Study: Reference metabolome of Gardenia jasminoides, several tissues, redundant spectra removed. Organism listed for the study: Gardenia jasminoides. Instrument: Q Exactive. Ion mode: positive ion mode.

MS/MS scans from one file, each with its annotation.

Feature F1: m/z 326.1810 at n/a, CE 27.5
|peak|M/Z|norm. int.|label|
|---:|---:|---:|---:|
|1|55.0552|6|C4H7+|
|2|57.0343|6|C3H5O+|
|3|61.0293|10|C2H5O2+|
|4|69.0343|17|C4H5O+|
|5|81.0343|7|C5H5O+|
|6|83.0862|26|C6H11+|
|7|85.0291|100|C4H5O2+|
|8|91.0396|7|C3H7O3+|
|9|97.0290|25|C5H5O2+|
|10|98.9847|49||
|11|99.0447|4|C5H7O2+|
|12|101.0966|19|C6H13O+|
|13|109.0289|8|C6H5O2+|
|14|127.0392|25|C6H7O3+ (loss of C7H21NO5)|
|15|136.0758|14||
|16|145.0497|46|C6H9O4+ (loss of C7H19NO4)|
|17|147.1018|6|C7H15O3+ (loss of C6H13NO5)|
|18|163.0395|9|C9H7O3+ (loss of C4H21NO5)|
|19|163.0603|12|C6H11O5+ (loss of C7H17NO3)|
|20|164.0425|12||
|21|164.0707|16|C9H10NO2+ (loss of C4H18O6)|
|22|174.9924|8||
Annotation: Ion C13H28NO8+, likely [M+NH4]+ of C13H24O8; structure open.

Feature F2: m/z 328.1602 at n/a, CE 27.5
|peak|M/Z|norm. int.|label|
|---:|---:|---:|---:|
|1|57.0344|7|C3H5O+|
|2|57.0708|7|C4H9+|
|3|67.0551|6|C5H7+|
|4|69.0343|6|C4H5O+|
|5|84.0814|4||
|6|85.0291|15|C4H5O2+|
|7|85.0655|15|C5H9O+|
|8|91.0549|5|C7H7+|
|9|95.0498|10|C6H7O+|
|10|97.0290|4|C5H5O2+|
|11|98.9847|90||
|12|103.0759|100|C5H11O2+|
|13|113.0601|24|C6H9O2+|
|14|119.0497|5|C8H7O+|
|15|147.0443|5|C9H7O2+ (loss of C3H19NO7)|
|16|149.0811|35|C6H13O4+ (loss of C6H13NO5)|
|17|163.0395|4|C9H7O3+ (loss of C3H19NO6)|
|18|166.1075|6|C6H16NO4+ (loss of C6H10O5)|
|19|174.9922|10||
|20|180.0869|5|C6H14NO5+ (loss of C6H12O4)|
|21|189.0547|6||
|22|207.0649|4||
Annotation: Ion C12H26NO9+, likely [M+NH4]+ of C12H22O9; structure open.

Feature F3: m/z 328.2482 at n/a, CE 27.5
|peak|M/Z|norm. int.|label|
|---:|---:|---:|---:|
|1|55.0551|54|C4H7+|
|2|67.0551|18|C5H7+|
|3|69.0707|31|C5H9+|
|4|79.0550|31|C6H7+|
|5|81.0707|23|C6H9+|
|6|83.0862|39|C6H11+|
|7|91.0548|14|C7H7+|
|8|93.0705|13|C7H9+|
|9|95.0861|10|C7H11+|
|10|97.1018|80|C7H13+|
|11|98.9847|63||
|12|105.0704|15|C8H9+|
|13|107.0860|89|C8H11+|
|14|125.0963|70|C8H13O+|
|15|133.1012|11|C10H13+ (loss of C8H21NO4)|
|16|145.1011|8|C11H13+ (loss of C7H21NO4)|
|17|149.0961|8|C10H13O+ (loss of C8H21NO3)|
|18|171.1017|13|C9H15O3+ (loss of C9H19NO)|
|19|189.1123|97|C9H17O4+ (loss of C9H17N)|
|20|257.1903|11|C18H25O+ (loss of H9NO3)|
|21|275.2007|100|C18H27O2+ (loss of 2 H2O + NH3)|
|22|293.2113|11|C18H29O3+ (loss of H2O + NH3)|
Annotation: Ion formula C18H34NO4+; adduct and structure open.

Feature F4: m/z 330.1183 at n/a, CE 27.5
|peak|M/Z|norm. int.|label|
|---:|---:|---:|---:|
|1|67.0552|8|C5H7+|
|2|69.0344|8|C4H5O+|
|3|70.0660|10|C4H8N+|
|4|74.0609|6|C3H8NO+|
|5|85.0291|11|C4H5O2+|
|6|86.0971|13|C5H12N+|
|7|91.0549|5|C7H7+|
|8|94.0657|6|C6H8N+|
|9|97.0288|5|C5H5O2+|
|10|98.9847|90||
|11|116.0710|11|C5H10NO2+|
|12|122.0603|14|C7H8NO+|
|13|147.0441|6|C9H7O2+ (loss of C5H13NO6)|
|14|150.0551|75|C8H8NO2+ (loss of C6H12O6)|
|15|163.0395|5|C9H7O3+ (loss of C5H13NO5)|
|16|168.0657|100|C8H10NO3+ (loss of C6H10O5)|
|17|174.9923|6||
|18|189.0553|5|C11H9O3+ (loss of C3H11NO5)|
|19|201.1233|15||
|20|229.1189|6||
|21|286.1182|5||
|22|330.1191|44|C14H20NO8+ precursor|
Annotation: Ion C14H20NO8+, likely [M+H]+ of C14H19NO8; structure open.
Structure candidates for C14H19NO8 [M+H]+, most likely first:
Lithospermoside, N#CC=C1C=CC(O)C(O)C1OC1OC(CO)C(O)C(O)C1O: 11%
Cc1ncc(COC2OC(CO)C(O)C(O)C2O)c(C=O)c1O (in silico): 5%
not listed: 84%

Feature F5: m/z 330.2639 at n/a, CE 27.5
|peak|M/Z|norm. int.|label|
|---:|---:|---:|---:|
|1|55.0186|5|C3H3O+|
|2|55.0551|41|C4H7+|
|3|67.0551|18|C5H7+|
|4|69.0342|7|C4H5O+|
|5|69.0706|10|C5H9+|
|6|79.0550|11|C6H7+|
|7|81.0706|14|C6H9+|
|8|83.0862|32|C6H11+|
|9|93.0704|7|C7H9+|
|10|95.0861|3||
|11|97.1018|63|C7H13+|
|12|98.9847|43||
|13|107.0859|17|C8H11+|
|14|109.1016|4||
|15|125.0964|54|C8H13O+|
|16|135.0804|4|C9H11O+ (loss of C9H25NO3)|
|17|151.1124|4|C10H15O+ (loss of C8H21NO3)|
|18|153.0917|4|C9H13O2+ (loss of C9H23NO2)|
|19|171.1019|18|C9H15O3+ (loss of C9H21NO)|
|20|189.1123|100|C9H17O4+ (loss of C9H19N)|
|21|277.2165|57|C18H29O2+ (loss of 2 H2O + NH3)|
|22|295.2273|13|C18H31O3+ (loss of H2O + NH3)|
Annotation: Ion C18H36NO4+, likely [M+NH4]+ of C18H32O4; structure open. Likely class: Fatty Acyls.

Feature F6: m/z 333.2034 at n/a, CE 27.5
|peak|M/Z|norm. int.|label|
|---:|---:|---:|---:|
|1|55.0163|1||
|2|67.0549|2|C5H7+|
|3|71.0565|2||
|4|79.0550|1|C6H7+|
|5|81.0703|4|C6H9+|
|6|82.9326|1||
|7|93.0703|2|C7H9+|
|8|98.9846|10||
|9|107.0860|2|C8H11+|
|10|111.0441|1|C6H7O2+|
|11|119.0856|2|C9H11+|
|12|176.9892|1||
|13|189.1102|1||
|14|240.8730|1||
|15|315.1930|28|C18H28NaO3+ (loss of H2O)|
|16|333.2037|100|C18H30NaO4+ precursor|
Annotation: Ion C18H30NaO4+, likely [M+Na]+ of C18H30O4; structure open.

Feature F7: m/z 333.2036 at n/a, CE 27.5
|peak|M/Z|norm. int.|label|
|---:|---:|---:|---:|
|1|56.9656|1||
|2|79.0547|1|C6H7+|
|3|81.0706|1|C6H9+|
|4|91.0552|1|C7H7+|
|5|93.0703|1|C7H9+|
|6|95.0862|1|C7H11+|
|7|98.9847|2||
|8|105.0702|1|C8H9+|
|9|107.0856|1|C8H11+|
|10|119.0856|1|C9H11+|
|11|121.1015|1|C9H13+|
|12|133.1013|1|C10H13+|
|13|247.1315|2|C13H20NaO3+ (loss of C5H10O)|
|14|315.1931|6|C18H28NaO3+ (loss of H2O)|
|15|333.2037|100|C18H30NaO4+ precursor|
Annotation: Ion C18H30NaO4+, likely [M+Na]+ of C18H30O4; structure open.

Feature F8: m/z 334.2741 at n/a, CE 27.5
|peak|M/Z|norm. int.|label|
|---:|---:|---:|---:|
|1|67.0551|18|C5H7+|
|2|69.0708|10|C5H9+|
|3|71.0861|10|C5H11+|
|4|72.0452|80|C3H6NO+|
|5|79.0551|9|C6H7+|
|6|81.0706|23|C6H9+|
|7|91.0548|12|C7H7+|
|8|93.0704|14|C7H9+|
|9|95.0498|17|C6H7O+|
|10|95.0861|27|C7H11+|
|11|107.0860|15|C8H11+|
|12|109.0651|21|C7H9O+|
|13|114.0917|17|C6H12NO+|
|14|133.1015|12|C10H13+|
|15|165.1276|100|C11H17O+ (loss of C10H19NO)|
|16|182.1539|15|C11H20NO+ (loss of C10H16O)|
|17|212.1642|10|C12H22NO2+ (loss of C9H14)|
|18|220.1701|14|C14H22NO+ (loss of C7H14O)|
|19|236.2010|43|C15H26NO+ (loss of C6H10O)|
|20|289.2154|9||
|21|316.2633|9|C21H34NO+ (loss of H2O)|
|22|334.2742|89|C21H36NO2+ precursor|
Annotation: Ion formula C21H36NO2+; adduct and structure open.

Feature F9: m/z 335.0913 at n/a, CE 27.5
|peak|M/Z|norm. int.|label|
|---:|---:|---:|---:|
|1|165.0698|12||
|2|176.0620|2||
|3|189.0698|46|C15H9+ (loss of C5H6O5)|
|4|190.0777|40|C15H10+•|
|5|191.0855|96|C15H11+ (loss of C5H4O5)|
|6|202.0772|7||
|7|203.0851|4||
|8|205.0644|2||
|9|218.0725|13||
|10|219.0805|74|C16H11O+ (loss of C4H4O4)|
|11|229.0627|4||
|12|246.0678|3||
|13|247.0755|100|C17H11O2+ (loss of C3H4O3)|
|14|275.0701|87|C18H11O3+ (loss of C2H4O2)|
|15|276.0749|2||
|16|279.1018|5||
|17|289.0855|6||
|18|303.0651|72|C19H11O4+ (loss of CH4O)|
|19|307.0961|7||
|20|317.0804|12||
|21|335.0909|8|C20H15O5+ precursor|
Annotation: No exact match. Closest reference: methyl (2Z)-2-[(4S)-3,5-dioxo-4-phenyloxolan-2-ylidene]-2-phenylacetate, COC(=O)C(=C1OC(=O)C(c2ccccc2)C1=O)c1ccccc1 ([M+H]+ 323.0914), shifted by +12.0000 (+C). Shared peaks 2, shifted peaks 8. That gives C20H14O5 ([M+H]+). The scaffold is a hypothesis.

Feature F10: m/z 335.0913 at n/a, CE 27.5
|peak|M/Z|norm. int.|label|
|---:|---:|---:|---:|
|1|81.0705|5||
|2|88.0762|4||
|3|119.0860|4||
|4|121.1013|6||
|5|133.1015|4||
|6|135.1169|5||
|7|165.0700|14|C13H9+ (loss of C7H6O5)|
|8|189.0700|40|C15H9+ (loss of C5H6O5)|
|9|190.0779|39|C15H10+•|
|10|191.0857|93|C15H11+ (loss of C5H4O5)|
|11|202.0784|7||
|12|218.0728|10|C16H10O+•|
|13|219.0806|70|C16H11O+ (loss of C4H4O4)|
|14|229.0652|4||
|15|247.0757|100|C17H11O2+ (loss of C3H4O3)|
|16|275.0705|95|C18H11O3+ (loss of C2H4O2)|
|17|279.1015|6|C18H15O3+ (loss of C2O2)|
|18|289.0854|5||
|19|303.0655|71|C19H11O4+ (loss of CH4O)|
|20|307.0973|6|C19H15O4+ (loss of CO)|
|21|317.0810|14|C20H13O4+ (loss of H2O)|
|22|335.0913|6|C20H15O5+ precursor|
Annotation: Ion formula C20H15O5+; adduct and structure open.

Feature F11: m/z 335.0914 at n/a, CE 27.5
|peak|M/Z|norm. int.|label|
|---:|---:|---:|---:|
|1|56.9656|2||
|2|165.0700|13|C13H9+ (loss of C7H6O5)|
|3|176.0623|2||
|4|189.0700|44|C15H9+ (loss of C5H6O5)|
|5|190.0778|39|C15H10+•|
|6|191.0857|94|C15H11+ (loss of C5H4O5)|
|7|202.0776|7||
|8|203.0858|3||
|9|205.0653|2||
|10|218.0731|12|C16H10O+•|
|11|219.0806|70|C16H11O+ (loss of C4H4O4)|
|12|229.0639|5||
|13|231.0815|2||
|14|247.0756|100|C17H11O2+ (loss of C3H4O3)|
|15|259.0763|2||
|16|275.0704|85|C18H11O3+ (loss of C2H4O2)|
|17|279.1017|7|C18H15O3+ (loss of C2O2)|
|18|289.0864|5|C19H13O3+ (loss of CH2O2)|
|19|303.0654|67|C19H11O4+ (loss of CH4O)|
|20|307.0959|8||
|21|317.0808|12|C20H13O4+ (loss of H2O)|
|22|335.0911|11|C20H15O5+ precursor|
Annotation: Ion formula C20H15O5+; adduct and structure open.

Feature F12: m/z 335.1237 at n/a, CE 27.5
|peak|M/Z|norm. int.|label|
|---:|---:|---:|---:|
|1|67.0551|6|C5H7+|
|2|69.0707|100|C5H9+|
|3|94.0655|5|C6H8N+|
|4|97.0654|19|C6H9O+|
|5|122.0602|10|C7H8NO+|
|6|138.0550|5|C7H8NO2+ (loss of C9H11NO4)|
|7|140.0707|8|C7H10NO2+ (loss of C9H9NO4)|
|8|150.0551|91|C8H8NO2+ (loss of C8H11NO4)|
|9|166.0501|29|C8H8NO3+ (loss of C8H11NO3)|
|10|176.0341|7|C9H6NO3+ (loss of C7H13NO3)|
|11|194.0450|6|C9H8NO4+ (loss of C7H11NO2)|
|12|199.0748|6||
|13|200.1084|5|C13H14NO+ (loss of C3H5NO5)|
|14|218.1176|14|C13H16NO2+ (loss of C3H3NO4)|
|15|228.1034|8|C14H14NO2+ (loss of C2H5NO4)|
|16|246.1129|14|C14H16NO3+ (loss of C2H3NO3)|
|17|271.1073|11||
|18|287.1027|51|C15H15N2O4+ (loss of CH4O2)|
|19|289.1185|7|C15H17N2O4+ (loss of CH2O2)|
|20|299.1016|6||
|21|317.1130|37|C16H17N2O5+ (loss of H2O)|
|22|335.1232|16|C16H19N2O6+ precursor|
Annotation: Ion formula C16H19N2O6+; adduct and structure open.

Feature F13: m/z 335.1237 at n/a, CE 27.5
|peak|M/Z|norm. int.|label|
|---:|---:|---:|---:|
|1|69.0707|100|C5H9+|
|2|81.0706|5|C6H9+|
|3|97.0652|15|C6H9O+|
|4|122.0603|9|C7H8NO+|
|5|138.0550|7|C7H8NO2+ (loss of C9H11NO4)|
|6|140.0708|9|C7H10NO2+ (loss of C9H9NO4)|
|7|150.0550|87|C8H8NO2+ (loss of C8H11NO4)|
|8|166.0500|31|C8H8NO3+ (loss of C8H11NO3)|
|9|172.1121|6|C12H14N+ (loss of C4H5NO6)|
|10|174.1277|7|C12H16N+ (loss of C4H3NO6)|
|11|176.0341|10|C9H6NO3+ (loss of C7H13NO3)|
|12|200.1070|8|C13H14NO+ (loss of C3H5NO5)|
|13|202.1228|8|C13H16NO+ (loss of C3H3NO5)|
|14|218.1176|31|C13H16NO2+ (loss of C3H3NO4)|
|15|228.1020|20|C14H14NO2+ (loss of C2H5NO4)|
|16|246.1127|28|C14H16NO3+ (loss of C2H3NO3)|
|17|271.1068|5||
|18|287.1028|8|C15H15N2O4+ (loss of CH4O2)|
|19|289.1180|11||
|20|299.1028|10|C16H15N2O4+ (loss of 2 H2O)|
|21|317.1129|33||
|22|335.1239|33|C16H19N2O6+ precursor|
Annotation: Ion formula C16H19N2O6+; adduct and structure open.

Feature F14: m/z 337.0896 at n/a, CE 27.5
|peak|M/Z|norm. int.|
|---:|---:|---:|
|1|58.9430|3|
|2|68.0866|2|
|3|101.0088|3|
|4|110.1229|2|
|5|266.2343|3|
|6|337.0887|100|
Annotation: Unknown.

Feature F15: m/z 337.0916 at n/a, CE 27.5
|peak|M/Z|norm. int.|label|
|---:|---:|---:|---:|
|1|53.0395|6|C4H5+|
|2|57.0345|9|C3H5O+|
|3|67.0551|14|C5H7+|
|4|69.0343|35|C4H5O+|
|5|79.0550|13|C6H7+|
|6|81.0342|17|C5H5O+|
|7|85.0291|21|C4H5O2+|
|8|91.0549|68|C7H7+|
|9|95.0498|18|C6H7O+|
|10|97.0291|15|C5H5O2+|
|11|99.0447|10|C5H7O2+|
|12|109.0289|6|C6H5O2+|
|13|119.0495|67|C8H7O+|
|14|123.0444|19|C7H7O2+|
|15|127.0393|24|C6H7O3+|
|16|147.0442|100|C9H7O2+ (loss of C7H10O6)|
|17|149.0598|11|C9H9O2+ (loss of C7H8O6)|
|18|165.0549|17|C9H9O3+ (loss of C7H8O5)|
|19|175.0392|81|C10H7O3+ (loss of C6H10O5)|
|20|193.0498|32|C10H9O4+ (loss of C6H8O4)|
|21|319.0811|7|C16H15O7+ (loss of H2O)|
|22|337.0957|11|C16H17O8+ precursor|
Annotation: Ion formula C16H17O8+; adduct and structure open.

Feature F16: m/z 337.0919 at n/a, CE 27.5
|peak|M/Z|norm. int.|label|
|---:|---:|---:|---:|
|1|57.0344|7|C3H5O+|
|2|67.0551|14|C5H7+|
|3|69.0343|32|C4H5O+|
|4|79.0549|8|C6H7+|
|5|81.0342|13|C5H5O+|
|6|85.0291|21|C4H5O2+|
|7|91.0548|61|C7H7+|
|8|95.0498|15|C6H7O+|
|9|97.0290|13|C5H5O2+|
|10|99.0444|6|C5H7O2+|
|11|109.0287|6|C6H5O2+|
|12|119.0495|52|C8H7O+|
|13|123.0444|16|C7H7O2+|
|14|127.0391|15|C6H7O3+|
|15|147.0441|98|C9H7O2+ (loss of C7H10O6)|
|16|149.0596|8|C9H9O2+ (loss of C7H8O6)|
|17|163.0390|10|C9H7O3+ (loss of C7H10O5)|
|18|165.0548|13|C9H9O3+ (loss of C7H8O5)|
|19|175.0392|100|C10H7O3+ (loss of C6H10O5)|
|20|193.0497|22|C10H9O4+ (loss of C6H8O4)|
|21|319.0810|8||
|22|337.0919|14|C16H17O8+ precursor|
Annotation: Ion formula C16H17O8+; adduct and structure open.

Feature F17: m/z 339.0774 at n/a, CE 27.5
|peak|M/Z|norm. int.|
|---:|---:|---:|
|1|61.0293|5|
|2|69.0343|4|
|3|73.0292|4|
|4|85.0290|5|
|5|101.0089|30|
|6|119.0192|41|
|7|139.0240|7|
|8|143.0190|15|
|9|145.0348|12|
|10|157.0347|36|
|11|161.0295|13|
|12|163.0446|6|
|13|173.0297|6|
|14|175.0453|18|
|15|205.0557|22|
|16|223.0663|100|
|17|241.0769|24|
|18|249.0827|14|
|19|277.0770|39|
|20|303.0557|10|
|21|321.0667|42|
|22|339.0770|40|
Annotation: Unassigned.

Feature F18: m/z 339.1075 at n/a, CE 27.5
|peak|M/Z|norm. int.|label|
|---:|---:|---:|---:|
|1|69.0343|6|C4H5O+|
|2|81.0343|5|C5H5O+|
|3|83.0499|2||
|4|85.0290|2|C4H5O2+|
|5|89.0389|3||
|6|91.0547|11|C7H7+|
|7|109.0286|3|C6H5O2+|
|8|117.0338|9||
|9|119.0494|26|C8H7O+|
|10|129.0543|3||
|11|145.0285|19||
|12|147.0441|100|C9H7O2+ (loss of C7H12O6)|
|13|149.0600|5|C9H9O2+ (loss of C7H10O6)|
|14|177.0547|39|C10H9O3+ (loss of C6H10O5)|
|15|195.0653|2|C10H11O4+ (loss of C6H8O4)|
|16|321.0968|7|C16H17O7+ (loss of H2O)|
Annotation: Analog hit: Glucopyranose, 1-O-[(2E)-3-(2-hydroxyphenyl)-1-oxo-2-propen-1-yl]- | O=C(C=Cc1ccccc1O)OC1OC(CO)C(O)C(O)C1O | [M+H-H2O]+ | delta +30.0106 | +CH2O. 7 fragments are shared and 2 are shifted. That gives C16H19O8+. Treat the relationship as a lead only.

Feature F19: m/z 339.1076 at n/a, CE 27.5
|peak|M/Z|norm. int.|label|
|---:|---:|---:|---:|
|1|91.0549|8|C7H7+|
|2|119.0495|22|C8H7O+|
|3|147.0441|100|C9H7O2+ (loss of C7H12O6)|
|4|177.0547|3||
Annotation: Ion formula C16H19O8+; adduct and structure open.

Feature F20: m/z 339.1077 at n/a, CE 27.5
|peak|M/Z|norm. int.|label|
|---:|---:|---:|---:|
|1|69.0343|8|C4H5O+|
|2|81.0342|16|C5H5O+|
|3|85.0291|5|C4H5O2+|
|4|89.0391|6|C7H5+|
|5|97.0288|2||
|6|99.0444|2||
|7|109.0287|7|C6H5O2+|
|8|117.0338|20|C8H5O+|
|9|127.0392|2||
|10|145.0285|55|C9H5O2+ (loss of C7H14O6)|
|11|149.0600|8|C9H9O2+ (loss of C7H10O6)|
|12|177.0548|100|C10H9O3+ (loss of C6H10O5)|
|13|195.0657|3||
|14|207.0652|2||
|15|247.0752|3||
|16|307.0947|3||
|17|321.0971|24|C16H17O7+ (loss of H2O)|
Annotation: Ion formula C16H19O8+; adduct and structure open. Likely class: Cinnamic acids and derivatives.
